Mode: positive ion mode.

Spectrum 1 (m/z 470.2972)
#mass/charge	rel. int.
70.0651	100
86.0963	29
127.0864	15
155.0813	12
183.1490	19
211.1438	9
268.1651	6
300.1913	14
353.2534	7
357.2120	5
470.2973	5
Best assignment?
C22H40N5O6+; most likely C22H39N5O6 as [M+H]+. No structure assigned. Class: Polypeptides. Confidence 0.97. Retention time: 251 s.
Fragment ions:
470.2973 precursor
357.2120 C16H29N4O5+
353.2534 C18H33N4O3+
300.1913 C14H26N3O4+
268.1651 C13H22N3O3+
211.1438 C11H19N2O2+
183.1490 C10H19N2O+
155.0813 C7H11N2O2+
127.0864 C6H11N2O+
86.0963 C5H12N+
70.0651 C4H8N+

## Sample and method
Species: Mus musculus
Acquired on: Q Exactive
Genotype: wild type
Extract: 70% methanol
Material: duodenum
Dataset: BAAT knockout mouse metabolome
Tags: Mouse, bile acid, BAAT
MassIVE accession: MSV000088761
